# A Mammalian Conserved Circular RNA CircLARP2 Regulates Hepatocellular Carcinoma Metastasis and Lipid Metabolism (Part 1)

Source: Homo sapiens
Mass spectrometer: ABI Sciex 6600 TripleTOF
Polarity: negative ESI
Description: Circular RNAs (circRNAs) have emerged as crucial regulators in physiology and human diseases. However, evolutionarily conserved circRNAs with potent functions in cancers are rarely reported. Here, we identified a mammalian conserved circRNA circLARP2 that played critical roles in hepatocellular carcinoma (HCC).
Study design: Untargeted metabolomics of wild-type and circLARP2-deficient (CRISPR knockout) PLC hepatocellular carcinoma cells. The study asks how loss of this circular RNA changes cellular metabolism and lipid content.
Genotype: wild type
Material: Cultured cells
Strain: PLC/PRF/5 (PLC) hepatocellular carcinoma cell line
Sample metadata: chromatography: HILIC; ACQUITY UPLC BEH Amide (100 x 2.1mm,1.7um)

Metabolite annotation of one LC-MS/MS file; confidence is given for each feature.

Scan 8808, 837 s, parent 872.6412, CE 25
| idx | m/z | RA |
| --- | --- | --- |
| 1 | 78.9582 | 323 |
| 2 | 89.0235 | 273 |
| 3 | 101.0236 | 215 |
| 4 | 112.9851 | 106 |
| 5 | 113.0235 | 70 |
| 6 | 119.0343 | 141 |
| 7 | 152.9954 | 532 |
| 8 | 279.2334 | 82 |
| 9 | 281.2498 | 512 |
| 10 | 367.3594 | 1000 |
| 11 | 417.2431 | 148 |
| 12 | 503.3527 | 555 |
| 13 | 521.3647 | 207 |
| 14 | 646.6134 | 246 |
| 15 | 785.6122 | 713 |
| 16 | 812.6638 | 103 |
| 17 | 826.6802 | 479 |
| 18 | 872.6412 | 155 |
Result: Fragments are those of a phosphatidylserine. Mass fits PS 18:1_24:0, C48H92NO10P, as [M-H]-.
Peak formulas, by exact mass: 872.6412: C48H91NO10P- (precursor); 521.3647: C30H52NO4P-•; 503.3527: C27H52O6P-; 417.2431: C21H38O6P-; 367.3594: C24H47O2-; 281.2498: C18H33O2-; 279.2334: C18H31O2-; 152.9954: C3H6O5P-

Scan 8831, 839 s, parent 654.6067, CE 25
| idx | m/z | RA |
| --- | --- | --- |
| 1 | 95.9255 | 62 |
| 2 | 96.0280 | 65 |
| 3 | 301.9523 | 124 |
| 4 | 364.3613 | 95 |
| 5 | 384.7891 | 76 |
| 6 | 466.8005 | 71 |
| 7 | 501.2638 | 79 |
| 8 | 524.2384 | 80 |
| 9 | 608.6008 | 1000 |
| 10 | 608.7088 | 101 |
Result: Ion formula C40H80NO5-; adduct and structure open. Class: Sphingolipids. (p = 0.98).
Peak formulas, by exact mass: 608.6008: C39H78NO3-

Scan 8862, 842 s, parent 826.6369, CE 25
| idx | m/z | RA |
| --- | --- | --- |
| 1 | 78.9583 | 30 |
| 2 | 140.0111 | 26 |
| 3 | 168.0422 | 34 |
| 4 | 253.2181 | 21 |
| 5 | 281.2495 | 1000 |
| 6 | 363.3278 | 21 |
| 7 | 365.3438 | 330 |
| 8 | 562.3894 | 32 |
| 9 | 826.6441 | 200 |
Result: [M-H]- of PE 18:1_24:1, C47H90NO8P (rule-based lipid annotation).
Peak formulas, by exact mass: 826.6441: C47H89NO8P- (precursor); 365.3438: C24H45O2-; 281.2495: C18H33O2-

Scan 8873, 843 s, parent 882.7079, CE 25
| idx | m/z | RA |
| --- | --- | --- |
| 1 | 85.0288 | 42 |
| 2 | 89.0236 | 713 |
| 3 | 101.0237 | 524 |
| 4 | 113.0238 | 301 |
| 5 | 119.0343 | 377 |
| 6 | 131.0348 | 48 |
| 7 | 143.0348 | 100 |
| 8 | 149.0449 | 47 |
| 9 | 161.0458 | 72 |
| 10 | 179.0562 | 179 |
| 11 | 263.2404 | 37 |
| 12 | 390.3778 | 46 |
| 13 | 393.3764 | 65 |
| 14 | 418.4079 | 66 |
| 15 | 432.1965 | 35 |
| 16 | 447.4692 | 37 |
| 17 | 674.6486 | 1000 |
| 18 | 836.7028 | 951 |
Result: Ion formula C51H96NO10-; adduct and structure open. Class: Sphingolipids. (p = 1.00).
Peak formulas, by exact mass: 836.7028: C50H94NO8-; 674.6486: C44H84NO3-; 418.4079: C28H52NO-; 179.0562: C6H11O6-; 161.0458: C6H9O5-; 143.0348: C6H7O4-; 131.0348: C5H7O4-; 113.0238: C5H5O3-; 85.0288: C4H5O2-

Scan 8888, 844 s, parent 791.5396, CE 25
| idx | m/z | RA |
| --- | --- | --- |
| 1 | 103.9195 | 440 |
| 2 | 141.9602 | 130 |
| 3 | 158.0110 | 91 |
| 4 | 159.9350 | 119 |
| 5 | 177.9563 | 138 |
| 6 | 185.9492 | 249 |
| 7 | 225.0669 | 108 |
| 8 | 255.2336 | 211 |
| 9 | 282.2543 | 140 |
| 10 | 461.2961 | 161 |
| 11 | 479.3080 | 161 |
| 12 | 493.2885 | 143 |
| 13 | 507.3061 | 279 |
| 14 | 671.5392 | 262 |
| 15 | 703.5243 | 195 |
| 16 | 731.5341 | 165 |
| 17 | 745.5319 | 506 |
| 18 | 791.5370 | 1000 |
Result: No confident match or formula.

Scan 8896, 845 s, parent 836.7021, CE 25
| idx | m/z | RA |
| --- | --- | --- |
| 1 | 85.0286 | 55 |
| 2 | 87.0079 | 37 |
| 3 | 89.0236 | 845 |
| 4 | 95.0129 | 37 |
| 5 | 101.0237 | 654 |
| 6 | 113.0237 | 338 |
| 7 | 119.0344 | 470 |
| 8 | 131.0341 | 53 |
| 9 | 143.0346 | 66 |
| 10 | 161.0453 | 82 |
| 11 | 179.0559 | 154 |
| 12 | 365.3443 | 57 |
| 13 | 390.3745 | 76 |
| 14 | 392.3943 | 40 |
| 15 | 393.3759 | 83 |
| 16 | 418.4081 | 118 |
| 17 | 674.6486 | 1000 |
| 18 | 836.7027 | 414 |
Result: Ion C50H94NO8-, likely [M-H]- of C50H95NO8; structure open. (p = 0.99).
Peak formulas, by exact mass: 836.7027: C50H94NO8- (precursor); 674.6486: C44H84NO3-; 393.3759: C26H49O2-; 390.3745: C26H48NO-; 365.3443: C24H45O2-; 179.0559: C6H11O6-; 161.0453: C6H9O5-; 143.0346: C6H7O4-; 119.0344: C4H7O4-; 101.0237: C4H5O3-

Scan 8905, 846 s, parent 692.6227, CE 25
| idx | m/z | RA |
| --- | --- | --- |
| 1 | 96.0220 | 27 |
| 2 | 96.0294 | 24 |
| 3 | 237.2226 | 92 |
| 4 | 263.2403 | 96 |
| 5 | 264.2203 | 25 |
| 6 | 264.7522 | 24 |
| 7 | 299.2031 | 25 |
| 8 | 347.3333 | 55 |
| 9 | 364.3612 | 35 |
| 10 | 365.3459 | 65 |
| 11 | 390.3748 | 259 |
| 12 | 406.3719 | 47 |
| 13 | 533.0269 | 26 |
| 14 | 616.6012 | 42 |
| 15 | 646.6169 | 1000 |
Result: Ion formula C43H82NO5-; adduct and structure open. Class: Sphingolipids. (p = 1.00).
Peak formulas, by exact mass: 646.6169: C42H80NO3-; 390.3748: C26H48NO-; 347.3333: C24H43O-; 237.2226: C16H29O-

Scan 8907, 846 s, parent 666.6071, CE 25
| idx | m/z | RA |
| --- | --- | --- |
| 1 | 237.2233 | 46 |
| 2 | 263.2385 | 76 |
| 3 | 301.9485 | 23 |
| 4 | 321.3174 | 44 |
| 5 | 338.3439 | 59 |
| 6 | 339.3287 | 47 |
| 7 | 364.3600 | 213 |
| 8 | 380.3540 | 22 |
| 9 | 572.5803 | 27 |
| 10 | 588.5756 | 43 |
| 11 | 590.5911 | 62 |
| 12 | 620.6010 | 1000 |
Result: Ion formula C41H80NO5-; adduct and structure open. Class: Sphingolipids. (p = 1.00).
Peak formulas, by exact mass: 620.6010: C40H78NO3-; 590.5911: C39H76NO2-; 588.5756: C39H74NO2-; 364.3600: C24H46NO-; 339.3287: C22H43O2-; 338.3439: C22H44NO-; 321.3174: C22H41O-; 263.2385: C18H31O-; 237.2233: C16H29O-

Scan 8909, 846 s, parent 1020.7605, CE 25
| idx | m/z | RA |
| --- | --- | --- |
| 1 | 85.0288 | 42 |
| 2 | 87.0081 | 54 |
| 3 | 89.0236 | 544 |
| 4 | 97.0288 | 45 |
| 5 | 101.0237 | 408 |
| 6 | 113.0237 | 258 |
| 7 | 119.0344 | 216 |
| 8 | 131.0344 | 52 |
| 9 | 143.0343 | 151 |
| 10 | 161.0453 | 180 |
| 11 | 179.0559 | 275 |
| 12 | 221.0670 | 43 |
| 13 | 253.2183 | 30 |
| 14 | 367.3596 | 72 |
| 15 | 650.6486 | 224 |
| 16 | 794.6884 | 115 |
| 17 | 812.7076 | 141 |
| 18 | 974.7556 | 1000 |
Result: Ion formula C55H106NO15-; adduct and structure open. Class: Sphingolipids. (p = 0.98).
Peak formulas, by exact mass: 974.7556: C54H104NO13-; 794.6884: C48H92NO7-; 650.6486: C42H84NO3-; 367.3596: C24H47O2-; 221.0670: C8H13O7-; 179.0559: C6H11O6-; 161.0453: C6H9O5-; 131.0344: C5H7O4-; 119.0344: C4H7O4-; 97.0288: C5H5O2-; 87.0081: C3H3O3-

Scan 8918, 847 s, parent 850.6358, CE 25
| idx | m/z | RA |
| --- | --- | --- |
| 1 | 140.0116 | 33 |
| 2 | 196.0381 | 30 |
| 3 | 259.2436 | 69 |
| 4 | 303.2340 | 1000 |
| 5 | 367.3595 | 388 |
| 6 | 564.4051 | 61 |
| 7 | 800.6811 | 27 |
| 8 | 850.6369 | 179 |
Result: [M-H]- of PE 20:4_24:0, C49H90NO8P (rule-based lipid annotation).
Peak formulas, by exact mass: 850.6369: C49H89NO8P- (precursor); 564.4051: C29H59NO7P-; 367.3595: C24H47O2-; 303.2340: C20H31O2-; 259.2436: C19H31-

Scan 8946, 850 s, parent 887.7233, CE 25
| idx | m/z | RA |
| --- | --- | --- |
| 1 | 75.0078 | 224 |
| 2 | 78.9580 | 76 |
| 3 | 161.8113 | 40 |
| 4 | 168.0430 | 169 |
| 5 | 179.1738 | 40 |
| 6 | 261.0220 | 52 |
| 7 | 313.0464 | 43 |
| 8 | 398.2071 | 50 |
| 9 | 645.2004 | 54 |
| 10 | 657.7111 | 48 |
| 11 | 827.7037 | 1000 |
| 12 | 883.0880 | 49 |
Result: [M+HCOO]- of SM 44:1;O2, C49H99N2O6P (rule-based lipid annotation).
Peak formulas, by exact mass: 827.7037: C48H96N2O6P-; 168.0430: C4H11NO4P-

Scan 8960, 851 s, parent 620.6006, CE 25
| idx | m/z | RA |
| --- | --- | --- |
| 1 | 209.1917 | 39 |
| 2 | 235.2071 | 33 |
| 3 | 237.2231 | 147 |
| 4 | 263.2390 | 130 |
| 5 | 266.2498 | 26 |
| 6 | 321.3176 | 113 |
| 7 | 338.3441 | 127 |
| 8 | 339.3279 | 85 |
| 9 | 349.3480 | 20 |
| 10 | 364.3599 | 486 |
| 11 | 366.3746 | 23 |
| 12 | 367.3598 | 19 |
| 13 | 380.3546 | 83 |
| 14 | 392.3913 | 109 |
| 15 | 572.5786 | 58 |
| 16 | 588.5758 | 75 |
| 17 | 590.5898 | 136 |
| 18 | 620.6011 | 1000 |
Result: Level 3: C40H79NO3 | [M-H]- | Cer 40:1;O2 or isomer.
Peak formulas, by exact mass: 620.6011: C40H78NO3- (precursor); 590.5898: C39H76NO2-; 588.5758: C39H74NO2-; 572.5786: C39H74NO-; 392.3913: C26H50NO-; 380.3546: C24H46NO2-; 367.3598: C24H47O2-; 364.3599: C24H46NO-; 349.3480: C24H45O-; 339.3279: C22H43O2-; 338.3441: C22H44NO-; 321.3176: C22H41O-; 263.2390: C18H31O-; 237.2231: C16H29O-; 235.2071: C16H27O-; 209.1917: C14H25O-

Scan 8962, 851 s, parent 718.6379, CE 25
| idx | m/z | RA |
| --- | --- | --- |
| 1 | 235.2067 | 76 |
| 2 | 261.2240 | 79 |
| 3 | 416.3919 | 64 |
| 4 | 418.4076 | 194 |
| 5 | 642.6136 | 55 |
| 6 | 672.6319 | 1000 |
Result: Ion formula C45H84NO5-; adduct and structure open. (p = 0.99).
Peak formulas, by exact mass: 672.6319: C44H82NO3-; 418.4076: C28H52NO-; 416.3919: C28H50NO-; 261.2240: C18H29O-; 235.2067: C16H27O-

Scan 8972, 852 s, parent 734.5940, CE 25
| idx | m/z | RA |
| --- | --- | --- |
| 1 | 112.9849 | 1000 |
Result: Unknown.

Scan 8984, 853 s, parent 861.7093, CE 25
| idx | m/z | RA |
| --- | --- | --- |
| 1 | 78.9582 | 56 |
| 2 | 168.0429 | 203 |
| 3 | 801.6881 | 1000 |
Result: Lipid SM 42:0;O2 (C47H97N2O6P, [M+HCOO]-); chains and positions are not fixed. (p = 1.00).
Peak formulas, by exact mass: 801.6881: C46H94N2O6P-; 168.0429: C4H11NO4P-

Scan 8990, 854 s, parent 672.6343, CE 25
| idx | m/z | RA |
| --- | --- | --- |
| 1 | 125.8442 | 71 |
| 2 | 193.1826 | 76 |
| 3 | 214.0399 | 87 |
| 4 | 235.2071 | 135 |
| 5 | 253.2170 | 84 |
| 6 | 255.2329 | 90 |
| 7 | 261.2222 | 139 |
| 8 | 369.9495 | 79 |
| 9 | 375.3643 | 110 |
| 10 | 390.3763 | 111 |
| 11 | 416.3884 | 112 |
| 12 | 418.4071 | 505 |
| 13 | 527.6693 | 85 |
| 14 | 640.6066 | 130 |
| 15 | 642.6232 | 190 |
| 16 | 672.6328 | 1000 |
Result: Ion C44H82NO3-, likely [M-H]- of C44H83NO3; structure open. (p = 0.95).
Peak formulas, by exact mass: 672.6328: C44H82NO3- (precursor); 642.6232: C43H80NO2-; 640.6066: C43H78NO2-; 418.4071: C28H52NO-; 390.3763: C26H48NO-; 375.3643: C26H47O-; 261.2222: C18H29O-; 255.2329: C16H31O2-; 235.2071: C16H27O-

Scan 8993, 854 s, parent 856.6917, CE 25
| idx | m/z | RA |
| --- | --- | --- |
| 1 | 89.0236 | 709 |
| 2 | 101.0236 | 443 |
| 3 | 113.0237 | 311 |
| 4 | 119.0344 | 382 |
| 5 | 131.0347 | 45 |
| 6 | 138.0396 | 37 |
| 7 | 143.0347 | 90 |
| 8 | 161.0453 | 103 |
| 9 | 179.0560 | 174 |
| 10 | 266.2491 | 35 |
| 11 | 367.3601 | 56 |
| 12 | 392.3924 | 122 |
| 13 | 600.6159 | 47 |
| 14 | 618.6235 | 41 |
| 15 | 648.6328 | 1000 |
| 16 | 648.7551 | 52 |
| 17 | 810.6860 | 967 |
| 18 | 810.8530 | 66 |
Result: Ion formula C49H94NO10-; adduct and structure open. (p = 0.99).
Peak formulas, by exact mass: 810.6860: C48H92NO8-; 648.6328: C42H82NO3-; 367.3601: C24H47O2-; 179.0560: C6H11O6-; 161.0453: C6H9O5-; 143.0347: C6H7O4-; 131.0347: C5H7O4-; 119.0344: C4H7O4-

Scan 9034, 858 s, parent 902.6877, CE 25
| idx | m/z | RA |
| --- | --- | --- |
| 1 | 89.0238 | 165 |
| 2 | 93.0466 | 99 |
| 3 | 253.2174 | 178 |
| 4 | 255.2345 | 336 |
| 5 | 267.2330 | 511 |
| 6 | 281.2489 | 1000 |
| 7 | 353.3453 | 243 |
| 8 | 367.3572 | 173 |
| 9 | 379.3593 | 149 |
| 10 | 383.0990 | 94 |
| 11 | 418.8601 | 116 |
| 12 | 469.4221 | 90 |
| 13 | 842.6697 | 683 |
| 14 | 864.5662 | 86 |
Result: Level 3: PC 41:1 | C49H96NO8P | [M+HCOO]-. Only the total of carbons and double bonds is known.
Peak formulas, by exact mass: 379.3593: C25H47O2-; 281.2489: C18H33O2-; 267.2330: C17H31O2-; 255.2345: C16H31O2-; 253.2174: C16H29O2-; 89.0238: C3H5O3-

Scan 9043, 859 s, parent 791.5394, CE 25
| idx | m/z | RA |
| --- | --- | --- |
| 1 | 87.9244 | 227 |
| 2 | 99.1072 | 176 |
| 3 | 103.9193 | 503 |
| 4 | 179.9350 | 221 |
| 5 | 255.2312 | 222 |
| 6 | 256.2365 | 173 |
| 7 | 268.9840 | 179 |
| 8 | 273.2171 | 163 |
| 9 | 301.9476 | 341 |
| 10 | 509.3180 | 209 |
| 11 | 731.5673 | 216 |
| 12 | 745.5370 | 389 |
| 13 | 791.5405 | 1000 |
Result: No confident match or formula.

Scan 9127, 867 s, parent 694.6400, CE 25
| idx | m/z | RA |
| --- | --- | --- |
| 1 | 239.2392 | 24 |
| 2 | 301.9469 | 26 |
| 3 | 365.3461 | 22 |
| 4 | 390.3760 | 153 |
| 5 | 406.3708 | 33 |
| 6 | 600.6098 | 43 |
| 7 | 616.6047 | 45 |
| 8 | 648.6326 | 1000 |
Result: Ion formula C43H84NO5-; adduct and structure open. Class: Sphingolipids. (p = 1.00).
Peak formulas, by exact mass: 648.6326: C42H82NO3-; 616.6047: C41H78NO2-; 600.6098: C41H78NO-; 390.3760: C26H48NO-

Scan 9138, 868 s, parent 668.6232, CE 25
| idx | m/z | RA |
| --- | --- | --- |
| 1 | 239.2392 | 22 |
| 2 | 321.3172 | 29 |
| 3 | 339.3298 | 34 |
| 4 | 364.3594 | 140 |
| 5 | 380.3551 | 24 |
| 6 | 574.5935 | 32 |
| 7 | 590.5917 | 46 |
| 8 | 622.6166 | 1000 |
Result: Ion formula C41H82NO5-; adduct and structure open. Class: Sphingolipids. (p = 1.00).
Peak formulas, by exact mass: 622.6166: C40H80NO3-; 364.3594: C24H46NO-

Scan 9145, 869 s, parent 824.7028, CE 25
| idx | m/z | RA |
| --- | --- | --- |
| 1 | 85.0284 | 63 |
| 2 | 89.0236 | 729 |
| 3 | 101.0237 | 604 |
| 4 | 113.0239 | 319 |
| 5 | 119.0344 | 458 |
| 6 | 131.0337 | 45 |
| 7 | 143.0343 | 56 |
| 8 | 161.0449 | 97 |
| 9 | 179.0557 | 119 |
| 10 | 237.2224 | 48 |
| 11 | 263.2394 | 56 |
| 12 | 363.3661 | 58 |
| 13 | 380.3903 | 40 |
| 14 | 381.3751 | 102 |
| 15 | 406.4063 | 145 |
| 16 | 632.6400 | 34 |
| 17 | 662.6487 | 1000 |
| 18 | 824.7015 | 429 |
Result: Ion C49H94NO8-, likely [M-H]- of C49H95NO8; structure open. Class: Sphingolipids. (p = 0.99).
Peak formulas, by exact mass: 824.7015: C49H94NO8- (precursor); 662.6487: C43H84NO3-; 406.4063: C27H52NO-; 381.3751: C25H49O2-; 380.3903: C25H50NO-; 263.2394: C18H31O-; 237.2224: C16H29O-; 179.0557: C6H11O6-; 119.0344: C4H7O4-; 113.0239: C5H5O3-

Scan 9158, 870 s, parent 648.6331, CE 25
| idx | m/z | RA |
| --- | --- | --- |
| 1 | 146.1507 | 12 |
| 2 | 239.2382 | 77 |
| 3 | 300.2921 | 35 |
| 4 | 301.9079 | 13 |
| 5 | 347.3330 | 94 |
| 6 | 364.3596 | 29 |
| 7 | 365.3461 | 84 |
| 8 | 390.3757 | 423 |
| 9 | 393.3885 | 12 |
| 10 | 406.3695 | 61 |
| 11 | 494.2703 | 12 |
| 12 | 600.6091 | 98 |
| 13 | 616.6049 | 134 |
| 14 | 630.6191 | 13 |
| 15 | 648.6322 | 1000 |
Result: Ion formula C42H82NO3-; adduct and structure open. Class: Sphingolipids. (p = 1.00).
Peak formulas, by exact mass: 648.6322: C42H82NO3- (precursor); 616.6049: C41H78NO2-; 600.6091: C41H78NO-; 406.3695: C26H48NO2-; 390.3757: C26H48NO-; 364.3596: C24H46NO-; 347.3330: C24H43O-; 300.2921: C18H38NO2-; 239.2382: C16H31O-

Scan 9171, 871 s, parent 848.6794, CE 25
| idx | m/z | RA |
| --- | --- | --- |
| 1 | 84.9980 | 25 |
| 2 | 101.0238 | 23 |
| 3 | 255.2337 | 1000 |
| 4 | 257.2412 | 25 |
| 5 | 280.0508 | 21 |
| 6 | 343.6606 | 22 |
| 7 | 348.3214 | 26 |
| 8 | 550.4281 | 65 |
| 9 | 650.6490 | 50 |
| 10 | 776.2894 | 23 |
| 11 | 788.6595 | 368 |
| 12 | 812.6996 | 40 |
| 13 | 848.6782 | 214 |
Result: Ion C47H95NO9P-, likely [M+HCOO]- of C46H94NO7P; structure open. (p = 0.99).
Peak formulas, by exact mass: 848.6782: C47H95NO9P- (precursor); 650.6490: C42H84NO3-; 255.2337: C16H31O2-

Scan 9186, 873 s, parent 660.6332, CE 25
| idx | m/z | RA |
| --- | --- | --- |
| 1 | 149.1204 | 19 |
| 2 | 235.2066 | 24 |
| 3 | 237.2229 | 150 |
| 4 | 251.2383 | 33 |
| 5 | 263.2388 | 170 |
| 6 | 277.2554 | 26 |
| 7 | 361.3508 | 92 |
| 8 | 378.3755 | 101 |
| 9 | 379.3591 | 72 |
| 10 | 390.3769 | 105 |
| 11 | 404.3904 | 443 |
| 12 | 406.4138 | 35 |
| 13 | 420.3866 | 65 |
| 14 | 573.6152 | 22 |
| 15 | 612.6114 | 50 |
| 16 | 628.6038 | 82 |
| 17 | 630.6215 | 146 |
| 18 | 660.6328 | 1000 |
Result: Ion C43H82NO3-, likely [M-H]- of C43H83NO3; structure open. Class: Sphingolipids. (p = 0.99).
Peak formulas, by exact mass: 660.6328: C43H82NO3- (precursor); 630.6215: C42H80NO2-; 628.6038: C42H78NO2-; 612.6114: C42H78NO-; 420.3866: C27H50NO2-; 404.3904: C27H50NO-; 379.3591: C25H47O2-; 378.3755: C25H48NO-; 277.2554: C19H33O-; 263.2388: C18H31O-; 251.2383: C17H31O-; 237.2229: C16H29O-; 235.2066: C16H27O-

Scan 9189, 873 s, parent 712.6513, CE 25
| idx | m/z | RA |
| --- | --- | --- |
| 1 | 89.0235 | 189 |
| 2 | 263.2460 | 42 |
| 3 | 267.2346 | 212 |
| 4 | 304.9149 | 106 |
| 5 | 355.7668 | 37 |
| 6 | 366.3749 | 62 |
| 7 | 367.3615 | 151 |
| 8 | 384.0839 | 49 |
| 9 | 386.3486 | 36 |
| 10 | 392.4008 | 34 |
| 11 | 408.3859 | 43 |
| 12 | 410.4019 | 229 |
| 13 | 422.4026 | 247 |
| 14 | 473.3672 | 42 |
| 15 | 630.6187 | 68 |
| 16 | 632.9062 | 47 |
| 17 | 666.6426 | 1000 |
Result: Ion formula C43H86NO6-; adduct and structure open. Class: Sphingolipids. (p = 1.00).
Peak formulas, by exact mass: 666.6426: C42H84NO4-; 422.4026: C27H52NO2-; 410.4019: C26H52NO2-; 408.3859: C26H50NO2-; 366.3749: C24H48NO-; 267.2346: C17H31O2-

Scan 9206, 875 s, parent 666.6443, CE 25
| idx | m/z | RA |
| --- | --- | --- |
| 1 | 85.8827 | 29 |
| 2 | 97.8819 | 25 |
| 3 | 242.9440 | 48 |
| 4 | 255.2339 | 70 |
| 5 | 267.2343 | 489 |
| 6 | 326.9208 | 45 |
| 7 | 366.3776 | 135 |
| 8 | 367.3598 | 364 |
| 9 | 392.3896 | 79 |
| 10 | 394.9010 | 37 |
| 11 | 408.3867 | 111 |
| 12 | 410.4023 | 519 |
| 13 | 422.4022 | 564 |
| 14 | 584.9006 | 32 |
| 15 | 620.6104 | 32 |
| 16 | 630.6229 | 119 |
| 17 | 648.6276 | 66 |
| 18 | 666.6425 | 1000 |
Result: Ion C42H84NO4-, likely [M-H]- of C42H85NO4; structure open. Class: Sphingolipids. (p = 0.97).
Peak formulas, by exact mass: 666.6425: C42H84NO4- (precursor); 630.6229: C42H80NO2-; 422.4022: C27H52NO2-; 410.4023: C26H52NO2-; 408.3867: C26H50NO2-; 367.3598: C24H47O2-; 267.2343: C17H31O2-; 255.2339: C16H31O2-

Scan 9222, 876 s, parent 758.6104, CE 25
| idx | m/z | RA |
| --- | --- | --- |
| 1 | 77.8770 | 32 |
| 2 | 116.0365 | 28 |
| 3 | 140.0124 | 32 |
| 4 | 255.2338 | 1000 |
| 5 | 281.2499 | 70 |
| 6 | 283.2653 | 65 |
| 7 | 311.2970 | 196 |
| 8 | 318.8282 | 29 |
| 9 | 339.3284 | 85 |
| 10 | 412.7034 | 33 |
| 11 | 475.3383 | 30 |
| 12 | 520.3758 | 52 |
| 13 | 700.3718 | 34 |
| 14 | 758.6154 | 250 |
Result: Ion C43H85NO7P-, likely [M-H]- of C43H86NO7P; structure open. (p = 0.91).
Peak formulas, by exact mass: 758.6154: C43H85NO7P- (precursor); 339.3284: C22H43O2-; 311.2970: C20H39O2-; 283.2653: C18H35O2-; 281.2499: C18H33O2-; 255.2338: C16H31O2-

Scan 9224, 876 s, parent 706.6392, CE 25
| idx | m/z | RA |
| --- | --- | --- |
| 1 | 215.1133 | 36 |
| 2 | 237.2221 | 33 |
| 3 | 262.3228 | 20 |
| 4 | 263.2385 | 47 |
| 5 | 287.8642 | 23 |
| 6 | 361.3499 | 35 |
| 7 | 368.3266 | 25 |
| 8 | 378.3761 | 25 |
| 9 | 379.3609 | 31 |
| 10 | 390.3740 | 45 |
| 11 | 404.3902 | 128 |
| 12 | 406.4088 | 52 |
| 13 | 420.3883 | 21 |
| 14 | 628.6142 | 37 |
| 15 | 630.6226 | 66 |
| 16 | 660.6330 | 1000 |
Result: Ion formula C44H84NO5-; adduct and structure open. Class: Sphingolipids. (p = 1.00).
Peak formulas, by exact mass: 660.6330: C43H82NO3-; 630.6226: C42H80NO2-; 404.3902: C27H50NO-; 263.2385: C18H31O-
